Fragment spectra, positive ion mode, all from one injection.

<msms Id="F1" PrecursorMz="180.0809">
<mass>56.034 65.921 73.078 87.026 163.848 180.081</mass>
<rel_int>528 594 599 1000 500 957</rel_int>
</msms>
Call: No annotation. Eluted at 1.8 min. Collision energy 50.

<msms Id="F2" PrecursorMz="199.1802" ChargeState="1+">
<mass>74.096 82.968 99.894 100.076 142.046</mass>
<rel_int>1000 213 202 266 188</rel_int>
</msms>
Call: Likely formula C11H22N2O ([M+H]+, ion C11H23N2O+). Class: Organic carbonic acids and derivatives. Estimated probability 0.91. Eluted at 1.8 min. Collision energy 50.
Peaks:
  74.096 = C4H12N+
  100.076 = C5H10NO+ (C6H13N lost)
Candidates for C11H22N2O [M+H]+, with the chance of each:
  3-cyclohexyl-1,1-diethylurea, CCN(CC)C(=O)NC1CCCCC1 0.37
  none of these 0.63

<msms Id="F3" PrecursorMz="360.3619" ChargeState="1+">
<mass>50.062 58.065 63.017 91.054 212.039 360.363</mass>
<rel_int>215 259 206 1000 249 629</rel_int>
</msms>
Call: The ion is C25H46N+. Class: Benzene and substituted derivatives. Estimated probability 1.00. Eluted at 1.8 min. Collision energy 50.
Peaks:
  58.065 = C3H8N+
  91.054 = C7H7+
  360.363 = C25H46N+ (precursor)

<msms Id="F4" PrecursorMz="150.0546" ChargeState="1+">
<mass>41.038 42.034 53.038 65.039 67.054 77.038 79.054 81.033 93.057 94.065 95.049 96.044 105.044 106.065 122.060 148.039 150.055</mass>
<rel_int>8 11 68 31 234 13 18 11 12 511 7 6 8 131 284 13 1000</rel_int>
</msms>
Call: The ion is C8H8NO2+. Class: Pyridines and derivatives. Estimated probability 1.00. Eluted at 1.8 min. Collision energy 50.
Peaks:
  53.038 = C4H5+ (C4H3NO2 lost)
  65.039 = C5H5+ (C3H3NO2 lost)
  67.054 = C5H7+ (C3HNO2 lost)
  94.065 = C6H8N+ (C2O2 lost)
  106.065 = C7H8N+ (CO2 lost)
  122.060 = C7H8NO+ (CO lost)
  150.055 = C8H8NO2+ (precursor)

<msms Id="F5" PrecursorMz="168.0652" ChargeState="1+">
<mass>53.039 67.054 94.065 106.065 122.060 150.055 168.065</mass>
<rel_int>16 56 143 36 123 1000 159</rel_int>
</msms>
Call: Likely formula C8H9NO3 ([M+H]+, ion C8H10NO3+). Class: Pyridines and derivatives. Estimated probability 1.00. Eluted at 1.8 min. Collision energy 50.
Peaks:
  67.054 = C5H7+
  94.065 = C6H8N+ (C2H2O3 lost)
  122.060 = C7H8NO+ (CH2O2 lost)
  150.055 = C8H8NO2+ (H2O lost)
  168.065 = C8H10NO3+ (precursor)
Candidates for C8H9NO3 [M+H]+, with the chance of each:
  Pyridoxal, Cc1ncc(CO)c(C=O)c1O 0.15
  none of these 0.85

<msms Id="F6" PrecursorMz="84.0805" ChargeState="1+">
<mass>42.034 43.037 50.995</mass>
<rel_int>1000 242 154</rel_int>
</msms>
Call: The ion is C5H10N+. May be an in-source fragment. Estimated probability 0.99. Eluted at 1.9 min. Collision energy 50.
Peaks:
  42.034 = C2H4N+ (C3H6 lost)

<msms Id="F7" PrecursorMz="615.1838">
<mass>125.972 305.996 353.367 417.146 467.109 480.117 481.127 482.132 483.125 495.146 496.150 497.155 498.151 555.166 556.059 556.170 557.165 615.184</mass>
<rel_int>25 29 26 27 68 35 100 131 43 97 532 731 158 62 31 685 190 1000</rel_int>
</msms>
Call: Unknown. Eluted at 2.0 min. Collision energy 50.

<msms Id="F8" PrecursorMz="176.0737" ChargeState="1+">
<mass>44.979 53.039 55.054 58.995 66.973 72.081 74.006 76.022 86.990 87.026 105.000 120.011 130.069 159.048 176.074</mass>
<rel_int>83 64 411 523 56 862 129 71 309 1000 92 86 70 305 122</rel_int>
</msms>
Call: Likely formula C7H13NO2S ([M+H]+, ion C7H14NO2S+). Class: Carboxylic acids and derivatives. Estimated probability 0.96. Eluted at 2.0 min. Collision energy 50.
Peaks:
  44.979 = CHS+
  53.039 = C4H5+
  55.054 = C4H7+
  58.995 = C2H3S+
  72.081 = C4H10N+
  74.006 = C2H4NS+
  76.022 = C2H6NS+
  86.990 = C3H3OS+ (C4H11NO lost)
  87.026 = C4H7S+ (C3H7NO2 lost)
  105.000 = C3H5O2S+ (C4H9N lost)
  120.011 = C3H6NO2S+ (C4H8 lost)
  130.069 = C6H12NS+ (CH2O2 lost)
  159.048 = C7H11O2S+ (NH3 lost)
  176.074 = C7H14NO2S+ (precursor)
Candidates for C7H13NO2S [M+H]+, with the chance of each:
  2-propyl-1,3-thiazolidine-4-carboxylic acid, CCCC1NC(C(=O)O)CS1 0.42
  2-propan-2-yl-1,3-thiazolidine-4-carboxylic acid, CC(C)C1NC(C(=O)O)CS1 0.15
  none of these 0.43

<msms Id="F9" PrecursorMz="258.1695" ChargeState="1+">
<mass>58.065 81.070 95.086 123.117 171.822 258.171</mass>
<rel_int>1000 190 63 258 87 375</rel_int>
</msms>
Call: The ion is C13H24NO4+. Estimated probability 1.00. Eluted at 2.0 min. Collision energy 50.
Peaks:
  58.065 = C3H8N+
  81.070 = C6H9+
  95.086 = C7H11+
  123.117 = C9H15+
  258.171 = C13H24NO4+ (precursor)

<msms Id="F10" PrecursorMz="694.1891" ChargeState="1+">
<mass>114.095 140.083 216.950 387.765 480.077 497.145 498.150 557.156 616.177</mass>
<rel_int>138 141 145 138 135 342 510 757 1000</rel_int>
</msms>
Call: Unknown. Eluted at 2.1 min. Collision energy 50.

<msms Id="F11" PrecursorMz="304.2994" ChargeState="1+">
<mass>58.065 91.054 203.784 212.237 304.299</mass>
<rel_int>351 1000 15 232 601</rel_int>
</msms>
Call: Benzododecinium, CCCCCCCCCCCC[N+](C)(C)Cc1ccccc1 or a close isomer (C21H38N, [M]+). Class: Benzene and substituted derivatives. Estimated probability 0.97. Eluted at 2.1 min. Collision energy 50.
Peaks:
  58.065 = C3H8N+
  91.054 = C7H7+
  212.237 = C14H30N+ (C7H8 lost)
  304.299 = C21H38N+ (precursor)
Candidates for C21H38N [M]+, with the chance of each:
  Benzododecinium, CCCCCCCCCCCC[N+](C)(C)Cc1ccccc1 0.97
  none of these 0.03

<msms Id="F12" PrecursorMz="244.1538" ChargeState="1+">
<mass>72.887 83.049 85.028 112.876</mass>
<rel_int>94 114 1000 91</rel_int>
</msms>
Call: The ion is C12H22NO4+. Estimated probability 0.98. Eluted at 2.2 min. Collision energy 50.
Peaks:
  83.049 = C5H7O+
  85.028 = C4H5O2+

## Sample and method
Mass spectrometer: Thermo Orbitrap Exploris 240
Sample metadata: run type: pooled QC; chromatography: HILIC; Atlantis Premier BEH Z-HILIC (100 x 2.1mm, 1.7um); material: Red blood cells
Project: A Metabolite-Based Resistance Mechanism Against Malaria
